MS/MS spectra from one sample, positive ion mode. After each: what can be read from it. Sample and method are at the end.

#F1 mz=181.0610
strong (>30%): 70.065 80.049 [C5H6N+ (loss of C3H3NO3)] 92.049 [C6H6N+ (loss of C2H3NO3)] 107.060 [C6H7N2+ (loss of C2H2O3)] 120.044 [C7H6NO+ (loss of CH3NO2)] 125.071 [C6H9N2O+ (loss of C2O2)] 135.055 [C7H7N2O+ (loss of CH2O2)] 153.066 [C7H9N2O2+ (loss of CO)] 181.061 [C8H9N2O3+ (precursor)]
medium (5-30%): 65.038 [C5H5+ (loss of C3H4N2O3)] 78.034 [C5H4N+ (loss of C3H5NO3)] 81.045 [C4H5N2+ (loss of C4H4O3)] 84.044 [C4H6NO+ (loss of C4H3NO2)] 95.060 [C5H7N2+ (loss of C3H2O3)]
-> The ion is C8H9N2O3+. (p = 0.98). Eluted at 1.4 min.

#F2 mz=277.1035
strong (>30%): 84.045 [C4H6NO+ (loss of C6H11NO6)] 130.051 [C5H8NO3+ (loss of C5H9NO4)]
medium (5-30%): 56.050 [C3H6N+] 60.081 [C3H10N+] 84.081 [C5H10N+ (loss of C5H7NO7)] 101.072 [C4H9N2O+ (loss of C6H8O6)] 102.056 [C4H8NO2+ (loss of C6H9NO5)] 139.059 [C4H11O5+ (loss of C6H6N2O2)] 148.062 167.091 [C6H15O5+ (loss of C4H2N2O2)] 172.062 201.090
weak (<5%): 85.029 [C4H5O2+ (loss of C6H12N2O5)] 168.067
-> Ion C10H17N2O7+, likely [M+H]+ of C10H16N2O7; structure open. (p = 0.99). Eluted at 0.9 min.

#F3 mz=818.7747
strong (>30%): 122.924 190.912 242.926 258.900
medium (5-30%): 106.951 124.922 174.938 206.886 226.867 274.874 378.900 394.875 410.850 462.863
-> Unassigned. Eluted at 0.8 min.

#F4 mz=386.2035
strong (>30%): 84.080 [C5H10N+] 141.102 [C7H13N2O+] 204.134 [C8H18N3O3+ (loss of C8H10N2O3)]
medium (5-30%): 70.065 [C4H8N+] 155.081 [C7H11N2O2+] 183.076 [C8H11N2O3+]
weak (<5%): 84.044 [C4H6NO+] 110.060 126.091 128.070 [C6H10NO2+] 130.086 147.113 156.077 386.204 [C16H28N5O6+ (precursor)]
-> Ion C16H28N5O6+, likely [M+H]+ of C16H27N5O6; structure open. (p = 0.82). Eluted at 0.9 min.

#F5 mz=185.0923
strong (>30%): 70.065 [C4H8N+ (loss of C4H5NO3)] 125.071 [C6H9N2O+ (loss of C2H4O2)]
medium (5-30%): 56.049 [C3H6N+ (loss of C5H7NO3)] 60.044 [C2H6NO+ (loss of C6H7NO2)] 68.049 [C4H6N+ (loss of C4H7NO3)] 80.049 [C5H6N+ (loss of C3H7NO3)] 84.044 [C4H6NO+ (loss of C4H7NO2)] 86.060 [C4H8NO+ (loss of C4H5NO2)] 97.076 [C5H9N2+ (loss of C3H4O3)] 98.060 [C5H8NO+ (loss of C3H5NO2)] 121.076 [C7H9N2+ (loss of CH2O2 + H2O)] 124.063 [C6H8N2O+•] 139.087 [C7H11N2O+ (loss of CH2O2)] 185.092 [C8H13N2O3+ (precursor)]
-> The ion is C8H13N2O3+. (p = 1.00). Eluted at 1.3 min.

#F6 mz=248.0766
strong (>30%): 84.044 [C4H6NO+ (loss of C5H8O6)] 130.050 [C5H8NO3+ (loss of C4H6O4)] 138.055 [C7H8NO2+ (loss of C2H6O5)]
medium (5-30%): 55.018 [C3H3O+ (loss of C6H11NO6)] 56.049 [C3H6N+ (loss of C6H8O7)] 73.028 [C3H5O2+ (loss of C6H9NO5)] 85.028 [C4H5O2+ (loss of C5H9NO5)] 86.096 [C5H12N+ (loss of C4H2O7)] 87.100 101.023 [C4H5O3+ (loss of C5H9NO4)] 102.055 [C4H8NO2+ (loss of C5H6O5)] 148.060 [C5H10NO4+ (loss of C4H4O3)] 166.050 [C8H8NO3+ (loss of CH6O4)]
weak (<5%): 84.081 [C5H10N+ (loss of C4H4O7)]
-> Ion C9H14NO7+, likely [M+H]+ of C9H13NO7; structure open. Likely class: Carboxylic acids and derivatives. (p = 1.00). Eluted at 1.2 min.
Ranked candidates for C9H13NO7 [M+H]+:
  N(2)-Succinylglutamate, O=C(O)CCC(=O)NC(CCC(=O)O)C(=O)O 49%
  other 51%

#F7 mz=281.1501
strong (>30%): 84.080 [C5H10N+ (loss of C9H11NO4)] 110.060 [C6H8NO+ (loss of C8H13NO3)] 130.086 [C6H12NO2+ (loss of C8H9NO2)]
medium (5-30%): 60.044 [C2H6NO+] 67.054 [C5H7+] 85.064 [C5H9O+ (loss of C9H12N2O3)] 86.096 [C5H12N+ (loss of C9H9NO4)] 110.096 [C7H12N+ (loss of C7H9NO4)] 126.091 [C7H12NO+ (loss of C7H9NO3)] 281.150 [C14H21N2O4+ (precursor)]
weak (<5%): 102.091 128.107 [C7H14NO+ (loss of C7H7NO3)] 154.086 [C8H12NO2+ (loss of C6H9NO2)] 172.097 [C8H14NO3+ (loss of C6H7NO)]
-> Ion C14H21N2O4+, likely [M+H]+ of C14H20N2O4; structure open. (p = 0.97). Eluted at 1.6 min.
Ranked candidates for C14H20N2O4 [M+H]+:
  CC(=O)NC(CCCCNc1ccc(O)cc1)C(=O)O (in silico) 11%
  other 89%

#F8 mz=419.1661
strong (>30%): 128.071 [C6H10NO2+]
medium (5-30%): 70.065 [C4H8N+] 82.065 [C5H8N+] 84.081 [C5H10N+] 126.091 [C7H12NO+] 146.081 [C6H12NO3+] 238.108 [C12H16NO4+ (loss of C5H11NO6)] 256.118 [C12H18NO5+ (loss of C5H9NO5)]
weak (<5%): 72.081 84.044 134.096 143.118 210.113 419.168 [C17H27N2O10+ (precursor)]
-> Ion C17H27N2O10+; neutral C17H26N2O10, RDBE 6; structure open. Eluted at 1.1 min.

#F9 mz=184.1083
strong (>30%): 81.044 [C4H5N2+ (loss of C4H9NO2)] 107.060 [C6H7N2+ (loss of C2H7NO2)] 124.087 [C6H10N3+ (loss of C2H4O2)] 125.071 [C6H9N2O+ (loss of C2H5NO)]
medium (5-30%): 80.049 [C5H6N+ (loss of C3H8N2O2)] 95.060 [C5H7N2+ (loss of C3H7NO2)] 166.098 [C8H12N3O+ (loss of H2O)]
weak (<5%): 83.060 97.076 142.098 [C6H12N3O+ (loss of C2H2O)] 184.108 [C8H14N3O2+ (precursor)]
-> Ion C8H14N3O2+, likely [M+H]+ of C8H13N3O2; structure open. (p = 0.99). Eluted at 0.8 min.
Ranked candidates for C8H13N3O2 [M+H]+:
  N-[(2S)-1-hydroxy-3-(1H-imidazol-5-yl)propan-2-yl]acetamide, CC(=O)NC(CO)Cc1c[nH]cn1 (in silico) 21%
  other 79%

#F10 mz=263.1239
strong (>30%): 56.049 [C3H6N+] 58.065 [C3H8N+] 70.028 [C3H4NO+ (loss of C7H15NO5)] 74.023 [C2H4NO2+ (loss of C8H15NO4)] 98.060 [C5H8NO+ (loss of C5H11NO5)] 102.055 [C4H8NO2+ (loss of C6H11NO4)] 102.091 [C5H12NO+ (loss of C5H7NO5)] 144.065 [C6H10NO3+ (loss of C4H9NO3)] 148.097 [C6H14NO3+ (loss of C4H5NO3)] 171.077 [C7H11N2O3+ (loss of C3H8O3)]
medium (5-30%): 74.060 [C3H8NO+ (loss of C7H11NO5)] 133.076 [C8H9N2+ (loss of C2H10O6)] 154.050 [C7H8NO3+ (loss of C3H11NO3)] 200.055 [C8H10NO5+ (loss of C2H9NO)]
-> Ion C10H19N2O6+, likely [M+H]+ of C10H18N2O6; structure open. Likely class: Peptidomimetics. (p = 1.00). Eluted at 1.4 min.

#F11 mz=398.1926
strong (>30%): 84.080 [C5H10N+] 227.103 [C10H15N2O4+ (loss of C8H13NO3)] 398.193 [C18H28N3O7+ (precursor)]
medium (5-30%): 86.096 [C5H12N+] 97.076 [C5H9N2+] 98.060 [C5H8NO+] 110.096 [C7H12N+] 112.075 [C6H10NO+] 141.102 [C7H13N2O+] 181.061 [C8H9N2O3+] 209.092 [C10H13N2O3+ (loss of C8H15NO4)] 268.166 [C13H22N3O3+ (loss of C5H6O4)] 338.171 [C16H24N3O5+ (loss of C2H4O2)] 356.183
-> Best ion formula, uncertain: C18H28N3O7+. (p = 0.89). Eluted at 0.9 min.

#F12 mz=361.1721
strong (>30%): 128.071 [C6H10NO2+]
medium (5-30%): 72.081 [C4H10N+] 82.065 [C5H8N+] 84.044 [C4H6NO+] 84.081 [C5H10N+] 102.055 [C4H8NO2+] 129.074 130.050 [C5H8NO3+] 150.078 173.092 [C7H13N2O3+ (loss of C7H12N2O4)] 201.123 [C9H17N2O3+ (loss of C5H8N2O4)]
weak (<5%): 70.065 [C4H8N+] 148.061 [C5H10NO4+] 233.113 [C9H17N2O5+ (loss of C5H8N2O2)]
-> Ion C14H25N4O7+, likely [M+H]+ of C14H24N4O7; structure open. (p = 0.94). Eluted at 1.1 min.

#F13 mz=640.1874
strong (>30%): 112.050 [C4H6N3O+]
medium (5-30%): 133.102 [C10H13+] 281.117 299.125 [C11H24O7P+] 317.136 [C11H26O8P+] 324.060
weak (<5%): 97.028 [C5H5O2+] 136.945 189.122
-> The ion is C22H35N5O15P+. (p = 0.99). Eluted at 1.1 min.

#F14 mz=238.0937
strong (>30%): 192.088 [C8H10N5O+ (loss of CH2O2)]
medium (5-30%): 124.050 [C5H6N3O+ (loss of C4H6N2O2)] 149.046 [C6H5N4O+ (loss of C3H7NO2)] 164.070 167.056 [C6H7N4O2+ (loss of C3H5NO)] 192.066 238.094 [C9H12N5O3+ (precursor)]
weak (<5%): 85.028 97.028 108.080 [C7H10N+ (loss of C2H2N4O3)] 142.061 150.066 168.077 220.084
-> Ion C9H12N5O3+, likely [M+H]+ of C9H11N5O3; structure open. (p = 0.99). Eluted at 1.4 min.

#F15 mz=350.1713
strong (>30%): 87.044 [C4H7O2+] 135.092 [C8H11N2+] 221.129 [C12H17N2O2+ (loss of C5H7NO3)]
medium (5-30%): 350.172 [C17H24N3O5+ (precursor)]
weak (<5%): 100.039 118.049 141.055 264.135 [C13H18N3O3+ (loss of C4H6O2)]
-> Best ion formula, uncertain: C17H24N3O5+. This ion alone may not settle the call. (p = 0.62). Eluted at 1.4 min.

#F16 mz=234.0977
strong (>30%): 55.054 [C4H7+ (loss of C5H9NO6)] 60.044 [C2H6NO+ (loss of C7H10O5)] 83.049 [C5H7O+ (loss of C4H9NO5)] 101.059 [C5H9O2+ (loss of C4H7NO4)] 128.070 [C6H10NO2+ (loss of C3H6O4)]
medium (5-30%): 56.049 [C3H6N+ (loss of C6H10O6)] 58.065 [C3H8N+ (loss of C6H8O6)] 59.068 73.065 [C4H9O+ (loss of C5H7NO5)] 82.065 [C5H8N+ (loss of C4H8O6)] 84.044 [C4H6NO+ (loss of C5H10O5)] 100.075 [C5H10NO+ (loss of C4H6O5)] 114.091 [C6H12NO+ (loss of C3H4O5)] 192.087 [C7H14NO5+ (loss of C2H2O)]
-> Ion C9H16NO6+, likely [M+H]+ of C9H15NO6; structure open. (p = 0.97). Eluted at 1.2 min.

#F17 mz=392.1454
strong (>30%): 134.060 [C8H8NO+] 263.103 [C13H15N2O4+ (loss of C5H7NO3)]
medium (5-30%): 130.050 [C5H8NO3+] 217.098 [C12H13N2O2+ (loss of C6H9NO5)] 392.146 [C18H22N3O7+ (precursor)]
weak (<5%): 84.044 [C4H6NO+] 84.081 106.065 114.055 149.024 186.076 221.092 346.139
-> Ion C18H22N3O7+; neutral C18H21N3O7, RDBE 10; structure open. Eluted at 1.4 min.

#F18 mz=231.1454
strong (>30%): 70.065 [C4H8N+ (loss of C5H11N3O3)] 100.076 [C5H10NO+ (loss of C4H9N3O2)] 101.079 115.086 [C5H11N2O+ (loss of C4H8N2O2)] 116.071 [C5H10NO2+ (loss of C4H9N3O)]
medium (5-30%): 56.049 [C3H6N+ (loss of C6H13N3O3)] 71.049 [C4H7O+ (loss of C5H12N4O2)] 72.081 [C4H10N+ (loss of C5H9N3O3)] 84.081 [C5H10N+ (loss of C4H9N3O3)] 88.039 [C3H6NO2+ (loss of C6H13N3O)] 114.091 [C6H12NO+ (loss of C3H7N3O2)] 126.091 [C7H12NO+ (loss of C2H7N3O2)] 157.097 [C7H13N2O2+ (loss of C2H6N2O)] 158.081 [C7H12NO3+ (loss of C2H7N3)]
-> Ion C9H19N4O3+, likely [M+H]+ of C9H18N4O3; structure open. (p = 0.97). Eluted at 0.9 min.

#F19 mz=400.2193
strong (>30%): 84.081 [C5H10N+] 155.118 [C8H15N2O+] 183.077 [C8H11N2O3+] 218.150 [C9H20N3O3+ (loss of C8H10N2O3)]
medium (5-30%): 129.102 [C6H13N2O+] 130.086 [C6H12NO2+] 147.113 [C6H15N2O2+] 155.082 [C7H11N2O2+] 329.182 [C14H25N4O5+ (loss of C3H5NO)] 400.220 [C17H30N5O6+ (precursor)]
weak (<5%): 84.044 [C4H6NO+] 110.060 127.087 382.209
-> Ion C17H30N5O6+, likely [M+H]+ of C17H29N5O6; structure open. (p = 0.73). Eluted at 1.2 min.

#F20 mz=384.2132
strong (>30%): 166.098 [C8H12N3O+]
medium (5-30%): 81.070 [C6H9+] 84.080 [C5H10N+] 95.085 [C7H11+] 107.060 [C6H7N2+] 110.071 [C5H8N3+] 124.087 [C6H10N3+] 125.071 [C6H9N2O+] 127.075 [C7H11O2+] 184.108 [C8H14N3O2+] 252.073 [C11H12N2O5+•] 292.167 366.204 384.214 [C18H30N3O6+ (precursor)]
-> Ion C18H30N3O6+, likely [M+H]+ of C18H29N3O6; structure open. (p = 0.95). Eluted at 1.5 min.

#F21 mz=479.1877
strong (>30%): 126.055 [C6H8NO2+] 138.055 [C7H8NO2+]
medium (5-30%): 84.044 [C4H6NO+] 144.066 [C6H10NO3+] 168.066 [C8H10NO3+] 186.076 [C8H12NO4+] 204.087 [C8H14NO5+] 276.109 [C11H18NO7+]
weak (<5%): 84.081 96.045 98.060 123.066 130.050 151.074
-> The ion is C19H31N2O12+. (p = 1.00). Eluted at 1.3 min.

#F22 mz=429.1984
strong (>30%): 70.065 [C4H8N+] 213.124 [C10H17N2O3+]
medium (5-30%): 116.071 [C5H10NO2+]
weak (<5%): 129.066 171.077 189.087 217.082
-> Ion C18H29N4O8+, likely [M+H]+ of C18H28N4O8; structure open. Likely class: Polypeptides. (p = 0.99). Eluted at 1.6 min.
Ranked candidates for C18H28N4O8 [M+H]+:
  CC(O)C(N)C(=O)NC(CC(=O)O)C(=O)N1CCCC1C(=O)N1CCCC1C(=O)O (in silico) 15%
  CC(O)C(NC(=O)C(N)CC(=O)O)C(=O)N1CCCC1C(=O)N1CCCC1C(=O)O (in silico) 4%
  other 81%

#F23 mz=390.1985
strong (>30%): 127.087 [C6H11N2O+] 128.071 [C6H10NO2+] 172.109 173.093 190.120
medium (5-30%): 82.065 [C5H8N+] 84.045 [C4H6NO+] 84.081 [C5H10N+] 129.103 [C6H13N2O+] 155.082 [C7H11N2O2+] 184.062 [C9H6N5+] 201.089 319.162 390.199 [C15H28N5O7+ (precursor)]
-> Ion C15H28N5O7+, likely [M+H]+ of C15H27N5O7; structure open. Likely class: Carboxylic acids and derivatives. (p = 0.99). Eluted at 0.7 min.
Ranked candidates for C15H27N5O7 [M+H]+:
  CC(N)C(=O)NC(CCC(=O)NC(CCCC(N)C(N)=O)C(=O)O)C(=O)O (in silico) 18%
  CC(N)C(=O)NC(CCC(=O)NC(CCCC(N)C(=O)O)C(=O)O)C(N)=O 3%
  other 79%

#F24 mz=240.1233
strong (>30%): 85.065 [C5H9O+ (loss of C7H9NO3)] 110.060 [C6H8NO+ (loss of C6H10O3)]
medium (5-30%): 57.070 [C4H9+ (loss of C8H9NO4)] 67.054 [C5H7+ (loss of C7H11NO4)] 85.028 [C4H5O2+ (loss of C8H13NO2)] 194.118 [C11H16NO2+ (loss of CH2O2)] 240.124 [C12H18NO4+ (precursor)]
weak (<5%): 57.033 70.065 81.034 84.044 [C4H6NO+ (loss of C8H12O3)] 84.081 138.091 148.076
-> Ion C12H18NO4+, likely [M+H]+ of C12H17NO4; structure open. (p = 0.82). Eluted at 1.5 min.

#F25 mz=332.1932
strong (>30%): 84.081 [C5H10N+] 141.102 [C7H13N2O+ (loss of C6H13N3O4)] 204.135 [C8H18N3O3+ (loss of C5H8N2O2)]
medium (5-30%): 84.044 [C4H6NO+] 129.102 [C6H13N2O+] 270.145 [C12H20N3O4+ (loss of CH6N2O)]
weak (<5%): 129.066 [C5H9N2O2+] 130.086 169.133 195.112 213.124 234.124 314.182
-> Best ion formula, uncertain: C13H26N5O5+. (p = 0.81). Eluted at 0.7 min.
Ranked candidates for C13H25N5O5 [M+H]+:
  Gln-Gly-Lys, NCCCCC(NC(=O)CNC(=O)C(N)CCC(N)=O)C(=O)O 12%
  Lys-Gly-Gln, NCCCCC(N)C(=O)NCC(=O)NC(CCC(N)=O)C(=O)O 8%
  Gly-Lys-Gln, NCCCCC(NC(=O)CN)C(=O)NC(CCC(N)=O)C(=O)O 7%
  other 73%

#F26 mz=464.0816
strong (>30%): 189.123 252.073 [C9H10N5O4+ from *n1cnc2c(NC(CC(=O)O)C(=O)O)ncnc21]
medium (5-30%): 84.044 [C4H6NO+] 84.081 [C5H10N+] 126.055 [C6H8NO2+] 129.102 [C6H13N2O+] 138.055 [C7H8NO2+] 162.077 [C7H8N5+] 191.118 [C11H15N2O+] 234.062 [C9H8N5O3+]
weak (<5%): 128.071 136.062 [C5H6N5+ protonated adenine] 206.067 [C8H8N5O2+] 252.043
-> [M+H]+ of C14H18N5O11P: N(6)-(1,2-dicarboxyethyl)-AMP, O=C(O)CC(Nc1ncnc2c1ncn2C1OC(COP(=O)(O)O)C(O)C1O)C(=O)O. Likely class: Purine nucleotides. (p = 0.96). Eluted at 1.2 min.
Ranked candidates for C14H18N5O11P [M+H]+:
  N(6)-(1,2-dicarboxyethyl)-AMP, O=C(O)CC(Nc1ncnc2c1ncn2C1OC(COP(=O)(O)O)C(O)C1O)C(=O)O 96%
  other 4%

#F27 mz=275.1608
strong (>30%): 60.081 [C3H10N+] 84.081 [C5H10N+ (loss of C7H13NO5)] 126.091 [C7H12NO+ (loss of C5H11NO4)] 128.034 [C5H6NO3+ (loss of C7H17NO2)] 128.071 [C6H10NO2+ (loss of C6H13NO3)]
medium (5-30%): 70.065 [C4H8N+] 82.065 [C5H8N+ (loss of C7H15NO5)] 84.044 [C4H6NO+ (loss of C8H17NO4)] 100.112 [C6H14N+ (loss of C6H9NO5)] 110.071 143.118 [C7H15N2O+ (loss of C5H8O4)]
weak (<5%): 112.112 170.082 [C8H12NO3+ (loss of C4H11NO2)] 215.139 [C10H19N2O3+ (loss of C2H4O2)]
-> The ion is C12H23N2O5+. Likely class: Carboxylic acids and derivatives. (p = 0.93). Eluted at 1.3 min.

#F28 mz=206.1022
strong (>30%): 58.065 [C3H8N+ (loss of C5H8O5)] 60.081 [C3H10N+ (loss of C5H6O5)] 68.049 [C4H6N+ (loss of C4H10O5)] 101.023 [C4H5O3+ (loss of C4H11NO2)] 118.086 [C5H12NO2+ (loss of C3H4O3)]
medium (5-30%): 59.073 84.044 [C4H6NO+ (loss of C4H10O4)] 96.044 [C5H6NO+ (loss of C3H10O4)] 100.075 [C5H10NO+ (loss of C3H6O4)] 102.091 [C5H12NO+ (loss of C3H4O4)] 114.055 [C5H8NO2+ (loss of C3H8O3)] 142.050 [C6H8NO3+ (loss of C2H8O2)] 147.048 206.103 [C8H16NO5+ (precursor)]
-> The ion is C8H16NO5+. (p = 0.96). Eluted at 0.8 min.

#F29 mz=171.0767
strong (>30%): 55.054 [C4H7+ (loss of C3H4N2O3)] 56.049 [C3H6N+ (loss of C4H5NO3)] 68.049 [C4H6N+ (loss of C3H5NO3)] 70.065 [C4H8N+ (loss of C3H3NO3)] 72.044 [C3H6NO+ (loss of C4H5NO2)] 80.049 [C5H6N+ (loss of C2H5NO3)] 84.081 [C5H10N+ (loss of C2HNO3)]
medium (5-30%): 57.033 [C3H5O+ (loss of C4H6N2O2)] 82.065 [C5H8N+ (loss of C2H3NO3)] 84.044 [C4H6NO+ (loss of C3H5NO2)] 86.023 [C3H4NO2+ (loss of C4H7NO)] 86.096 89.071 [C3H9N2O+ (loss of C4H2O2)] 126.055 [C6H8NO2+ (loss of CH3NO)]
-> The ion is C7H11N2O3+. (p = 1.00). Eluted at 1.4 min.

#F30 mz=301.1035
strong (>30%): 84.081 [C5H10N+] 255.098 [C11H15N2O5+ (loss of CH2O2)]
medium (5-30%): 70.065 [C4H8N+] 82.065 [C5H8N+] 84.044 [C4H6NO+] 110.071 125.071 [C6H9N2O+ (loss of C6H8O6)] 126.091 [C7H12NO+ (loss of C5H5NO6)] 128.071 [C6H10NO2+ (loss of C6H7NO5)] 163.087 [C9H11N2O+ (loss of C3H6O6)] 193.098 [C10H13N2O2+ (loss of C2H4O5)] 209.092 [C10H13N2O3+ (loss of C2H4O4)] 237.088 301.104 [C12H17N2O7+ (precursor)]
-> The ion is C12H17N2O7+. (p = 0.99). Eluted at 1.3 min.
Ranked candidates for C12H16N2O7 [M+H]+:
  O=C(O)CCC(NC(=O)C1=NC(C(=O)O)CCC1)C(=O)O (in silico) 19%
  other 81%

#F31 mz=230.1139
strong (>30%): 70.065 [C4H8N+ (loss of C5H8N2O4)]
medium (5-30%): 58.065 [C3H8N+ (loss of C6H8N2O4)] 71.049 [C4H7O+ (loss of C5H9N3O3)] 72.081 [C4H10N+ (loss of C5H6N2O4)] 73.084 84.045 [C4H6NO+ (loss of C5H10N2O3)] 85.048 90.055 [C3H8NO2+ (loss of C6H8N2O2)] 113.072 [C5H9N2O+ (loss of C4H7NO3)] 115.087 [C5H11N2O+ (loss of C4H5NO3)] 139.088 [C7H11N2O+ (loss of C2H5NO3)] 159.077 184.110 230.116 [C9H16N3O4+ (precursor)]
-> The ion is C9H16N3O4+. Likely class: Carboxylic acids and derivatives. (p = 0.99). Eluted at 1.2 min.

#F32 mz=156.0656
strong (>30%): 86.060 [C4H8NO+ (loss of C3H2O2)]
medium (5-30%): 68.049 [C4H6N+ (loss of C3H4O3)] 72.044 [C3H6NO+ (loss of C4H4O2)] 114.055 [C5H8NO2+ (loss of C2H2O)]
weak (<5%): 55.018 [C3H3O+ (loss of C4H7NO2)] 69.033 [C4H5O+ (loss of C3H5NO2)] 82.065 [C5H8N+ (loss of C2H2O3)] 128.071 [C6H10NO2+ (loss of CO)]
-> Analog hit: Alaremycin 2 | CC(=O)NC(C)C(=O)CCC(=O)O | [M+H-H2O]+ | delta -14.0157 | -CH2. 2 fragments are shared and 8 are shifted. That gives C7H10NO3+. The scaffold is a hypothesis. Eluted at 1.2 min.

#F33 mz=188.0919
strong (>30%): 100.076 [C5H10NO+ (loss of C3H4O3)]
medium (5-30%): 55.054 [C4H7+ (loss of C4H7NO4)] 56.049 [C3H6N+ (loss of C5H8O4)] 58.065 [C3H8N+ (loss of C5H6O4)] 82.065 [C5H8N+ (loss of C3H6O4)] 83.049 [C5H7O+ (loss of C3H7NO3)] 84.044 [C4H6NO+ (loss of C4H8O3)] 84.081 [C5H10N+ (loss of C3H4O4)] 128.071 [C6H10NO2+ (loss of C2H4O2)]
weak (<5%): 60.044 [C2H6NO+ (loss of C6H8O3)] 67.054 [C5H7+ (loss of C3H7NO4)] 72.081 [C4H10N+ (loss of C4H4O4)] 96.081 [C6H10N+ (loss of C2H4O4)] 170.082 [C8H12NO3+ (loss of H2O)]
-> Ion C8H14NO4+, likely [M+H]+ of C8H13NO4; structure open. (p = 0.71). Eluted at 1.0 min.
Ranked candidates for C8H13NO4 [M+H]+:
  6-acetamido-2-oxohexanoic acid, CC(=O)NCCCCC(=O)C(=O)O 14%
  2-acetamido-6-oxohexanoic acid, CC(=O)NC(CCCC=O)C(=O)O 5%
  other 81%

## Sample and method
Organism or sample type: Amycolatopsis japonicum
Acquired on: Orbitrap ID-X
Preparation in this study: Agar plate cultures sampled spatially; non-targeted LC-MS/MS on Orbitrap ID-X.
Setting: agar plate
Genotype: EDDS gene deletion mutant
Title: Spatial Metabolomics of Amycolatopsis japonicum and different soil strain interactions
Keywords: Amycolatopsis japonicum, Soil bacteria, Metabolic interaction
